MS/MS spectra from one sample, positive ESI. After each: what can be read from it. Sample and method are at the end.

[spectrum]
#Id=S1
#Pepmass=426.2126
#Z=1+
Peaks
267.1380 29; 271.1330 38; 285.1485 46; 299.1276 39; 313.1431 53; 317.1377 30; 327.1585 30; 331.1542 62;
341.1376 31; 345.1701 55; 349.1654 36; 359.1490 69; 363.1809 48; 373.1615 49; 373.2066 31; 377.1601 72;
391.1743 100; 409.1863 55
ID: Likely formula C21H28O8 ([M+NH4]+, ion C21H32NO8+). Eluted at 435 s.
Peaks: 267.1380: C18H19O2+; 285.1485: C18H21O3+; 299.1276: C18H19O4+; 313.1431: C19H21O4+; 317.1377: C18H21O5+; 327.1585: C20H23O4+ (loss of CH9NO4); 331.1542: C19H23O5+ (loss of C2H9NO3); 341.1376: C20H21O5+ (loss of CH11NO3); 345.1701: C20H25O5+ (loss of CH7NO3); 349.1654: C19H25O6+ (loss of C2H7NO2); 359.1490: C20H23O6+ (loss of CH9NO2); 363.1809: C20H27O6+ (loss of CH5NO2); 377.1601: C20H25O7+ (loss of CH7NO); 391.1743: C21H27O7+ (loss of H2O + NH3); 409.1863: C21H29O8+ (loss of NH3)

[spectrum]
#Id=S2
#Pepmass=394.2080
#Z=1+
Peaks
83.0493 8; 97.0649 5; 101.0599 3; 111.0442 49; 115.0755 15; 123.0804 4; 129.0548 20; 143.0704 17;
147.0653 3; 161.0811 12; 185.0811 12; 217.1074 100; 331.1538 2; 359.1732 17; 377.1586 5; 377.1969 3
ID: Likely formula C17H28O9 ([M+NH4]+, ion C17H32NO9+). Eluted at 436 s.
Peaks: 83.0493: C5H7O+; 97.0649: C6H9O+; 111.0442: C6H7O2+; 115.0755: C6H11O2+; 129.0548: C6H9O3+; 143.0704: C7H11O3+; 161.0811: C7H13O4+; 185.0811: C9H13O4+; 217.1074: C10H17O5+

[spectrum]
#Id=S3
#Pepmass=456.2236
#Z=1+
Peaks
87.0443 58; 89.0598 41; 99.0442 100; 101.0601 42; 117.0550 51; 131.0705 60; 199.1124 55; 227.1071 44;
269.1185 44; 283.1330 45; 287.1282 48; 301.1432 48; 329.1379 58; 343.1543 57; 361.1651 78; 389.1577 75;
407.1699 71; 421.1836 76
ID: Likely formula C22H30O9 ([M+NH4]+, ion C22H34NO9+). Eluted at 436 s.
Peaks: 87.0443: C4H7O2+; 89.0598: C4H9O2+; 99.0442: C5H7O2+; 101.0601: C5H9O2+; 117.0550: C5H9O3+; 131.0705: C6H11O3+; 199.1124: C14H15O+; 227.1071: C15H15O2+; 329.1379: C19H21O5+; 343.1543: C20H23O5+; 361.1651: C20H25O6+ (loss of C2H9NO3); 407.1699: C21H27O8+ (loss of CH7NO)

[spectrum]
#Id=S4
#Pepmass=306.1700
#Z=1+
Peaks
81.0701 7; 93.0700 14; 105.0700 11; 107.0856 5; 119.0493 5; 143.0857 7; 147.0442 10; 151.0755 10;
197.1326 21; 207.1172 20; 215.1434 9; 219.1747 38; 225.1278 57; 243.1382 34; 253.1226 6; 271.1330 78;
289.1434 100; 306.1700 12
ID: Level 3: related to the [M+NH4]+ ion of 11a-Hydroxy-4,4,9-trimethyl-9-vinyl-1,2,3,4,9,10,11,11a-octahydrodibenzo[c,e]oxepine-5,7-dione, C=CC1(C)C=C2C(=O)OC(=O)C3=C(CCCC3(C)C)C2(O)CC1, with -C2H4 (-28.0313 Da). (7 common, 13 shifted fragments) That gives C17H20O4 ([M+NH4]+). The scaffold is a hypothesis. Eluted at 438 s.
Peaks: 93.0700: C7H9+; 105.0700: C8H9+; 107.0856: C8H11+; 143.0857: C11H11+; 197.1326: C15H17+; 207.1172: C16H15+ (loss of CH9NO4); 225.1278: C16H17O+ (loss of CH7NO3); 243.1382: C16H19O2+ (loss of CH5NO2); 253.1226: C17H17O2+ (loss of 2 H2O + NH3); 271.1330: C17H19O3+ (loss of H2O + NH3); 289.1434: C17H21O4+ (loss of NH3); 306.1700: C17H24NO4+ (precursor)

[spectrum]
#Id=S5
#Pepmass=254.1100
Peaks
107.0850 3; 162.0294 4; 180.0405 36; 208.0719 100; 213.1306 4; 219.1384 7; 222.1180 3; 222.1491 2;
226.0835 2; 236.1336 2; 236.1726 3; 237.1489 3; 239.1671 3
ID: Unassigned. Eluted at 438 s.

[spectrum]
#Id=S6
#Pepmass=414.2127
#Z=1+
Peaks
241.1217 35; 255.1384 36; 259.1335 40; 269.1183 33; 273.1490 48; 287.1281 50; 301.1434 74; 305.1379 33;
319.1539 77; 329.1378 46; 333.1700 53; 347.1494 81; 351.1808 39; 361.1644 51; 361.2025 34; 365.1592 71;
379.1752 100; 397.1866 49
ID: Likely formula C20H28O8 ([M+NH4]+, ion C20H32NO8+). Eluted at 439 s.
Peaks: 255.1384: C17H19O2+; 269.1183: C17H17O3+; 273.1490: C17H21O3+; 287.1281: C17H19O4+; 301.1434: C18H21O4+; 305.1379: C17H21O5+; 319.1539: C18H23O5+ (loss of C2H9NO3); 329.1378: C19H21O5+ (loss of CH11NO3); 333.1700: C19H25O5+ (loss of CH7NO3); 347.1494: C19H23O6+ (loss of CH9NO2); 351.1808: C19H27O6+ (loss of CH5NO2); 361.1644: C20H25O6+ (loss of 2 H2O + NH3); 365.1592: C19H25O7+ (loss of CH7NO); 379.1752: C20H27O7+ (loss of H2O + NH3); 397.1866: C20H29O8+ (loss of NH3)

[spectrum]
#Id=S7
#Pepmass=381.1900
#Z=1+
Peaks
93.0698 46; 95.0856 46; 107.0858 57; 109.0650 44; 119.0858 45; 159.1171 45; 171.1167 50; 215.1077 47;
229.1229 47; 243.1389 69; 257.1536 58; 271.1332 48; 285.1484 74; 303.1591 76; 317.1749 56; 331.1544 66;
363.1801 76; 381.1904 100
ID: Likely formula C20H28O7 ([M+H]+, ion C20H29O7+). Eluted at 441 s.
Peaks: 93.0698: C7H9+; 95.0856: C7H11+; 107.0858: C8H11+; 109.0650: C7H9O+; 119.0858: C9H11+; 159.1171: C12H15+; 171.1167: C13H15+; 215.1077: C14H15O2+; 229.1229: C15H17O2+; 243.1389: C16H19O2+; 257.1536: C17H21O2+; 271.1332: C17H19O3+; 285.1484: C18H21O3+ (loss of C2H8O4); 303.1591: C18H23O4+ (loss of C2H6O3); 317.1749: C19H25O4+ (loss of CH2O2 + H2O); 331.1544: C19H23O5+ (loss of CH6O2); 363.1801: C20H27O6+ (loss of H2O); 381.1904: C20H29O7+ (precursor)

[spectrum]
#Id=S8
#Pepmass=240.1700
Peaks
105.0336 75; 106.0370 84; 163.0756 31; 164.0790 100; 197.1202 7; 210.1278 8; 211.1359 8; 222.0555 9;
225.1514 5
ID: Not annotated. Eluted at 443 s.

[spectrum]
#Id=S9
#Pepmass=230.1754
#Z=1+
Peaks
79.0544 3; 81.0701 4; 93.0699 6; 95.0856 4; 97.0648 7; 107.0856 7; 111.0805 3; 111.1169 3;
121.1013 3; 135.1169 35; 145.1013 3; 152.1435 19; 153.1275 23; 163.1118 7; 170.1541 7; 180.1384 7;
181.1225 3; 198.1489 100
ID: Likely formula C12H23NO3 ([M+H]+, ion C12H24NO3+). Likely class: Fatty Acyls. Eluted at 444 s.
Peaks: 81.0701: C6H9+; 93.0699: C7H9+; 97.0648: C6H9O+; 107.0856: C8H11+; 135.1169: C10H15+ (loss of C2H9NO3); 152.1435: C10H18N+ (loss of C2H6O3); 153.1275: C10H17O+ (loss of C2H7NO2); 163.1118: C11H15O+ (loss of CH9NO2); 170.1541: C10H20NO+ (loss of C2H4O2); 180.1384: C11H18NO+ (loss of CH6O2); 198.1489: C11H20NO2+ (loss of CH4O)

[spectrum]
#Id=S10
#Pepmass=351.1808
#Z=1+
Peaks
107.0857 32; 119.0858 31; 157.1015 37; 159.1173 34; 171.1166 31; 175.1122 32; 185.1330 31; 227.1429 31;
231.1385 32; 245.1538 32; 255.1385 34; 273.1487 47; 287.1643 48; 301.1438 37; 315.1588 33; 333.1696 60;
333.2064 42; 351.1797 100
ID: The ion is C19H27O6+. Eluted at 446 s.
Peaks: 107.0857: C8H11+; 119.0858: C9H11+; 157.1015: C12H13+; 159.1173: C12H15+; 171.1166: C13H15+; 175.1122: C12H15O+; 185.1330: C14H17+; 227.1429: C16H19O+; 231.1385: C15H19O2+; 245.1538: C16H21O2+; 255.1385: C17H19O2+ (loss of C2H8O4); 273.1487: C17H21O3+ (loss of C2H6O3); 287.1643: C18H23O3+ (loss of CH2O2 + H2O); 301.1438: C18H21O4+ (loss of CH6O2); 315.1588: C19H23O4+ (loss of 2 H2O); 333.1696: C19H25O5+ (loss of H2O); 351.1797: C19H27O6+ (precursor)

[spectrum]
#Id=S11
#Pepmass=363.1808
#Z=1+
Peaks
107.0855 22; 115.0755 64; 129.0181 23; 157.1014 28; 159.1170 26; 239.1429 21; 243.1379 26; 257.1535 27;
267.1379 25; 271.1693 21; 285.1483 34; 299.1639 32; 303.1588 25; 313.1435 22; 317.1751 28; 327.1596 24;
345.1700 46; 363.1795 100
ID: The ion is C20H27O6+. Eluted at 447 s.
Peaks: 107.0855: C8H11+; 115.0755: C6H11O2+; 129.0181: C5H5O4+; 157.1014: C12H13+; 159.1170: C12H15+; 239.1429: C17H19O+; 243.1379: C16H19O2+; 257.1535: C17H21O2+; 267.1379: C18H19O2+ (loss of C2H8O4); 271.1693: C18H23O2+ (loss of C2H4O4); 285.1483: C18H21O3+ (loss of C2H6O3); 299.1639: C19H23O3+ (loss of CH2O2 + H2O); 303.1588: C18H23O4+ (loss of C2H4O2); 313.1435: C19H21O4+ (loss of CH6O2); 317.1751: C19H25O4+ (loss of CH2O2); 327.1596: C20H23O4+ (loss of 2 H2O); 345.1700: C20H25O5+ (loss of H2O); 363.1795: C20H27O6+ (precursor)

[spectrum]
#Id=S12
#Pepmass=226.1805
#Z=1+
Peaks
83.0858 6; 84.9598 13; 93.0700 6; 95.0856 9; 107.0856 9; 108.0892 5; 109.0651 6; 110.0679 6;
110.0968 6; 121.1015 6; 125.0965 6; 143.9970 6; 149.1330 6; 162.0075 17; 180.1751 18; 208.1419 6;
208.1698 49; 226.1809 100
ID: The ion is C13H24NO2+. Eluted at 448 s.
Peaks: 83.0858: C6H11+; 93.0700: C7H9+; 95.0856: C7H11+; 107.0856: C8H11+; 109.0651: C7H9O+; 110.0968: C7H12N+; 121.1015: C9H13+; 125.0965: C8H13O+; 149.1330: C11H17+ (loss of C2H7NO2); 180.1751: C12H22N+ (loss of CH2O2); 208.1698: C13H22NO+ (loss of H2O); 226.1809: C13H24NO2+ (precursor)

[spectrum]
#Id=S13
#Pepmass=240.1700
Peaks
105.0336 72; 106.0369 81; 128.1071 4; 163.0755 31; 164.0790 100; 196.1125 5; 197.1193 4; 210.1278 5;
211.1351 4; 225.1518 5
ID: Not annotated. Eluted at 449 s.

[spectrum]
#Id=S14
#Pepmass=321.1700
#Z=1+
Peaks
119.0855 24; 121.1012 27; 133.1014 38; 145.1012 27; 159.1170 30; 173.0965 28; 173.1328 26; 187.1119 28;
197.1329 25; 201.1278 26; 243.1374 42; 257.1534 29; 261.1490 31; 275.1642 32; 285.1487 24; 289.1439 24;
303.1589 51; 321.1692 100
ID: Likely formula C18H24O5 ([M+H]+, ion C18H25O5+). Eluted at 453 s.
Peaks: 119.0855: C9H11+; 121.1012: C9H13+; 133.1014: C10H13+; 145.1012: C11H13+; 159.1170: C12H15+; 173.0965: C12H13O+; 173.1328: C13H17+; 187.1119: C13H15O+; 197.1329: C15H17+; 201.1278: C14H17O+; 243.1374: C16H19O2+ (loss of C2H6O3); 257.1534: C17H21O2+ (loss of CH2O2 + H2O); 261.1490: C16H21O3+ (loss of C2H4O2); 275.1642: C17H23O3+ (loss of CH2O2); 285.1487: C18H21O3+ (loss of 2 H2O); 289.1439: C17H21O4+ (loss of CH4O); 303.1589: C18H23O4+ (loss of H2O); 321.1692: C18H25O5+ (precursor)

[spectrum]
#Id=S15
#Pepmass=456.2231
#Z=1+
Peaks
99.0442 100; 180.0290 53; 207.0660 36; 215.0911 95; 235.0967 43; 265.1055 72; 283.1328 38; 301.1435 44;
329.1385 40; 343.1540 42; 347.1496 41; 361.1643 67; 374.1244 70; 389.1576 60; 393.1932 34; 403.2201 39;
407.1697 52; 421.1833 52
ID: The ion is C22H34NO9+. Eluted at 455 s.
Peaks: 99.0442: C5H7O2+; 180.0290: C8H6NO4+; 207.0660: C11H11O4+; 215.0911: C10H15O5+; 235.0967: C13H15O4+; 329.1385: C19H21O5+; 343.1540: C20H23O5+; 347.1496: C19H23O6+; 361.1643: C20H25O6+ (loss of C2H9NO3); 403.2201: C19H33NO8+•; 407.1697: C21H27O8+ (loss of CH7NO)

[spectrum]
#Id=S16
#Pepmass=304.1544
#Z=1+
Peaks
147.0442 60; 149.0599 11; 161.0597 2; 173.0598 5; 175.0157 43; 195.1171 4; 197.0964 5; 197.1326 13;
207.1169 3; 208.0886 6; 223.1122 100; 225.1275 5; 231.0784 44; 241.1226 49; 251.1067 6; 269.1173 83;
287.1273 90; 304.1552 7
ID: Likely formula C17H18O4 ([M+NH4]+, ion C17H22NO4+). Eluted at 456 s.
Peaks: 147.0442: C9H7O2+; 149.0599: C9H9O2+; 173.0598: C11H9O2+; 195.1171: C15H15+; 197.0964: C14H13O+; 197.1326: C15H17+; 223.1122: C16H15O+ (loss of CH7NO3); 225.1275: C16H17O+ (loss of CH5NO3); 241.1226: C16H17O2+ (loss of CH5NO2); 251.1067: C17H15O2+ (loss of 2 H2O + NH3); 269.1173: C17H17O3+ (loss of H2O + NH3); 287.1273: C17H19O4+ (loss of NH3); 304.1552: C17H22NO4+ (precursor)

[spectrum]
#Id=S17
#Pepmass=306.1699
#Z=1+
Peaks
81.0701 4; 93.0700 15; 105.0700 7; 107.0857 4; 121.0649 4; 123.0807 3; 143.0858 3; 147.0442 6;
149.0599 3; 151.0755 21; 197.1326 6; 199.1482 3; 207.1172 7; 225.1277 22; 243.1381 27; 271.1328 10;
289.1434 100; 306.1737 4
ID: Likely formula C17H20O4 ([M+NH4]+, ion C17H24NO4+). Eluted at 462 s.
Peaks: 81.0701: C6H9+; 93.0700: C7H9+; 105.0700: C8H9+; 107.0857: C8H11+; 121.0649: C8H9O+; 147.0442: C9H7O2+; 151.0755: C9H11O2+; 197.1326: C15H17+; 207.1172: C16H15+ (loss of CH9NO4); 225.1277: C16H17O+ (loss of CH7NO3); 243.1381: C16H19O2+ (loss of CH5NO2); 271.1328: C17H19O3+ (loss of H2O + NH3); 289.1434: C17H21O4+ (loss of NH3); 306.1737: C17H24NO4+ (precursor)

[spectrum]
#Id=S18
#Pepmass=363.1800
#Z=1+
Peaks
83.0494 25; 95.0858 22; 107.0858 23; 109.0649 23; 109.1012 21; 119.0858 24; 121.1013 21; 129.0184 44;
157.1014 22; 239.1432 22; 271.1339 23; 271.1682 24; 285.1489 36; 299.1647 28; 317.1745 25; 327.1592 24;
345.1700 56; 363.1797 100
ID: The ion is C20H27O6+. Eluted at 464 s.
Peaks: 83.0494: C5H7O+; 95.0858: C7H11+; 107.0858: C8H11+; 109.0649: C7H9O+; 109.1012: C8H13+; 119.0858: C9H11+; 121.1013: C9H13+; 129.0184: C5H5O4+; 157.1014: C12H13+; 239.1432: C17H19O+; 271.1339: C17H19O3+ (loss of C3H8O3); 285.1489: C18H21O3+ (loss of C2H6O3); 299.1647: C19H23O3+ (loss of CH2O2 + H2O); 317.1745: C19H25O4+ (loss of CH2O2); 327.1592: C20H23O4+ (loss of 2 H2O); 345.1700: C20H25O5+ (loss of H2O); 363.1797: C20H27O6+ (precursor)

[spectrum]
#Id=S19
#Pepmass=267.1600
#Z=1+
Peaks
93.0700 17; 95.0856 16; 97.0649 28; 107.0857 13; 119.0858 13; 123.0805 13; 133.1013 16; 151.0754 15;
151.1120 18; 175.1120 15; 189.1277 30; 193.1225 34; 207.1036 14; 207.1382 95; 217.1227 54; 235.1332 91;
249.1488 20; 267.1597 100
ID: The ion is C15H23O4+. Eluted at 465 s.
Peaks: 93.0700: C7H9+; 95.0856: C7H11+; 97.0649: C6H9O+; 107.0857: C8H11+; 119.0858: C9H11+; 123.0805: C8H11O+; 133.1013: C10H13+; 151.0754: C9H11O2+; 151.1120: C10H15O+; 175.1120: C12H15O+ (loss of C3H8O3); 189.1277: C13H17O+ (loss of C2H6O3); 193.1225: C12H17O2+ (loss of C3H6O2); 207.1382: C13H19O2+ (loss of C2H4O2); 217.1227: C14H17O2+ (loss of CH6O2); 235.1332: C14H19O3+ (loss of CH4O); 249.1488: C15H21O3+ (loss of H2O); 267.1597: C15H23O4+ (precursor)

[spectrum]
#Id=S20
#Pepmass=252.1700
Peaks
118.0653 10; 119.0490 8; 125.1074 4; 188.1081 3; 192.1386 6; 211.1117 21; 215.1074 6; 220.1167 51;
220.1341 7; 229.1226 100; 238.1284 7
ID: Not annotated. Eluted at 467 s.

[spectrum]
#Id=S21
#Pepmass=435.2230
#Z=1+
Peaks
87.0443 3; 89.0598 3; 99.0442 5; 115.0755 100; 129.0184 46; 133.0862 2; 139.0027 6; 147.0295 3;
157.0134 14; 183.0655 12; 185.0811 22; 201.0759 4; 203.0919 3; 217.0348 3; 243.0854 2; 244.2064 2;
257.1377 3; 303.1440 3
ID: Likely formula C20H34O10 ([M+H]+, ion C20H35O10+). Eluted at 470 s.
Peaks: 99.0442: C5H7O2+; 115.0755: C6H11O2+; 129.0184: C5H5O4+; 157.0134: C6H5O5+; 183.0655: C9H11O4+; 185.0811: C9H13O4+

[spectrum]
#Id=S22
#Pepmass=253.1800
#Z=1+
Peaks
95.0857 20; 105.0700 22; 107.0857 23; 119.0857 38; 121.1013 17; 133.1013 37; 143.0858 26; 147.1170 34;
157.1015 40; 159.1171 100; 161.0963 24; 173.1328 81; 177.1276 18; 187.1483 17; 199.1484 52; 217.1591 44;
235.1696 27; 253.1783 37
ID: The ion is C15H25O3+. Eluted at 477 s.
Peaks: 95.0857: C7H11+; 105.0700: C8H9+; 107.0857: C8H11+; 119.0857: C9H11+; 121.1013: C9H13+; 133.1013: C10H13+; 147.1170: C11H15+; 157.1015: C12H13+ (loss of C3H12O3); 159.1171: C12H15+ (loss of C3H10O3); 173.1328: C13H17+ (loss of C2H8O3); 177.1276: C12H17O+ (loss of C3H8O2); 187.1483: C14H19+ (loss of CH6O3); 199.1484: C15H19+ (loss of 3 H2O); 217.1591: C15H21O+ (loss of 2 H2O); 235.1696: C15H23O2+ (loss of H2O); 253.1783: C15H25O3+ (precursor)

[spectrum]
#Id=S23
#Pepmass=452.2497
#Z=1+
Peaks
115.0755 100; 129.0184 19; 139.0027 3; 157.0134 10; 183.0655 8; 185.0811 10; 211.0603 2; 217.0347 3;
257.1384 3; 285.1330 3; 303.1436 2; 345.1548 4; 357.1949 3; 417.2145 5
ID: Likely formula C20H34O10 ([M+NH4]+, ion C20H38NO10+). Eluted at 479 s.
Peaks: 115.0755: C6H11O2+; 129.0184: C5H5O4+; 157.0134: C6H5O5+; 183.0655: C9H11O4+; 185.0811: C9H13O4+

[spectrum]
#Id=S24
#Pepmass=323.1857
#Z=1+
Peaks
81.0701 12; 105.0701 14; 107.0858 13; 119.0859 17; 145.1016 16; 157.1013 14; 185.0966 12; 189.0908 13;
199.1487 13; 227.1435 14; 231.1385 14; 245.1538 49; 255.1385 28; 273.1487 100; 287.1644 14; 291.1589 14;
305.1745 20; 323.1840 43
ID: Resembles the [M+H]+ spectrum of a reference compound (COC(=O)C1=CC(O)C23OOC1CC2(C)CCC3C(C)C, m/z 297.1697); the precursor differs by +C2H2. 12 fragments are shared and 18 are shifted. That gives C18H26O5 ([M+H]+). The link is tentative. Eluted at 486 s.
Peaks: 81.0701: C6H9+; 105.0701: C8H9+; 107.0858: C8H11+; 119.0859: C9H11+; 145.1016: C11H13+; 157.1013: C12H13+; 189.0908: C12H13O2+; 199.1487: C15H19+; 227.1435: C16H19O+ (loss of C2H8O4); 231.1385: C15H19O2+ (loss of C3H8O3); 245.1538: C16H21O2+ (loss of C2H6O3); 255.1385: C17H19O2+ (loss of CH8O3); 273.1487: C17H21O3+ (loss of CH6O2); 291.1589: C17H23O4+ (loss of CH4O); 305.1745: C18H25O4+ (loss of H2O); 323.1840: C18H27O5+ (precursor)

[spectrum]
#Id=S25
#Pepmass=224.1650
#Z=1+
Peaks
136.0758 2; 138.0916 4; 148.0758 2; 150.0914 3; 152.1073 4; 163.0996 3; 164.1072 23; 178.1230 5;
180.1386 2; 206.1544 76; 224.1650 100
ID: Likely formula C13H21NO2 ([M+H]+, ion C13H22NO2+). Eluted at 493 s.
Peaks: 138.0916: C8H12NO+ (loss of C5H10O); 152.1073: C9H14NO+ (loss of C4H8O); 164.1072: C10H14NO+ (loss of C3H8O); 178.1230: C11H16NO+ (loss of C2H6O); 206.1544: C13H20NO+ (loss of H2O); 224.1650: C13H22NO2+ (precursor)

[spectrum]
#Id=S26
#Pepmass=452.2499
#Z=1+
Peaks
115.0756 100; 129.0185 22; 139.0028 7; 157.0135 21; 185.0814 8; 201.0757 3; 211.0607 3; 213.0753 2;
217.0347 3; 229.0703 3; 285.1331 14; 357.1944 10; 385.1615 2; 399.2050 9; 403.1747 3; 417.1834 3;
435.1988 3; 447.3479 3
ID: Likely formula C20H34O10 ([M+NH4]+, ion C20H38NO10+). Likely class: Carboxylic acids and derivatives. Eluted at 493 s.
Peaks: 115.0756: C6H11O2+; 129.0185: C5H5O4+; 157.0135: C6H5O5+; 185.0814: C9H13O4+

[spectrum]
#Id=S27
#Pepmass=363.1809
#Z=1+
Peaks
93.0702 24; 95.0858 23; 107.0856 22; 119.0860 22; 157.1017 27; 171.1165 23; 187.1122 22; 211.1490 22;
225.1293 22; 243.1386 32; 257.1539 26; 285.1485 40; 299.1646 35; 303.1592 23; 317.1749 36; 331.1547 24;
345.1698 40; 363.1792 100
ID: The ion is C20H27O6+. Eluted at 494 s.
Peaks: 93.0702: C7H9+; 95.0858: C7H11+; 107.0856: C8H11+; 119.0860: C9H11+; 157.1017: C12H13+; 171.1165: C13H15+; 187.1122: C13H15O+; 211.1490: C16H19+; 243.1386: C16H19O2+; 257.1539: C17H21O2+; 285.1485: C18H21O3+ (loss of C2H6O3); 299.1646: C19H23O3+ (loss of CH2O2 + H2O); 303.1592: C18H23O4+ (loss of C2H4O2); 317.1749: C19H25O4+ (loss of CH2O2); 331.1547: C19H23O5+ (loss of CH4O); 345.1698: C20H25O5+ (loss of H2O); 363.1792: C20H27O6+ (precursor)

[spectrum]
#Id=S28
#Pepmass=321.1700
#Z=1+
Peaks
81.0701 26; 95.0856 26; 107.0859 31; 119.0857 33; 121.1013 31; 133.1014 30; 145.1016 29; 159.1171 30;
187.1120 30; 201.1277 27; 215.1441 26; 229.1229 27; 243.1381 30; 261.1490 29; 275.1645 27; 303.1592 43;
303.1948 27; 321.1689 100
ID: The ion is C18H25O5+. Eluted at 494 s.
Peaks: 81.0701: C6H9+; 95.0856: C7H11+; 107.0859: C8H11+; 119.0857: C9H11+; 121.1013: C9H13+; 133.1014: C10H13+; 145.1016: C11H13+; 159.1171: C12H15+; 187.1120: C13H15O+; 201.1277: C14H17O+; 215.1441: C15H19O+; 229.1229: C15H17O2+ (loss of C3H8O3); 243.1381: C16H19O2+ (loss of C2H6O3); 261.1490: C16H21O3+ (loss of C2H4O2); 275.1645: C17H23O3+ (loss of CH2O2); 303.1592: C18H23O4+ (loss of H2O); 321.1689: C18H25O5+ (precursor)

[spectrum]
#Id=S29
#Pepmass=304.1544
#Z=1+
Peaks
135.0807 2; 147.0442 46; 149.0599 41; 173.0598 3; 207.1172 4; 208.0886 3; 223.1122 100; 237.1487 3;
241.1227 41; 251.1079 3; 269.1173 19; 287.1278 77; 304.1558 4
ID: Likely formula C17H18O4 ([M+NH4]+, ion C17H22NO4+). Eluted at 496 s.
Peaks: 147.0442: C9H7O2+; 149.0599: C9H9O2+; 207.1172: C16H15+ (loss of CH7NO4); 223.1122: C16H15O+ (loss of CH7NO3); 241.1227: C16H17O2+ (loss of CH5NO2); 269.1173: C17H17O3+ (loss of H2O + NH3); 287.1278: C17H19O4+ (loss of NH3); 304.1558: C17H22NO4+ (precursor)

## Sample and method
Source given for the study: environmental samples
Mass spectrometer: Q Exactive
Study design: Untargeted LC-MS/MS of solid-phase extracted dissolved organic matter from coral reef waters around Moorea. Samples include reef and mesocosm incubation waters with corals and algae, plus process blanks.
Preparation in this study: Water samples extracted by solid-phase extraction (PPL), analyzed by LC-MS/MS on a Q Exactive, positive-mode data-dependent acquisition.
Extract: solid-phase extraction (PPL)
Setting: coral reef, Moorea
Material: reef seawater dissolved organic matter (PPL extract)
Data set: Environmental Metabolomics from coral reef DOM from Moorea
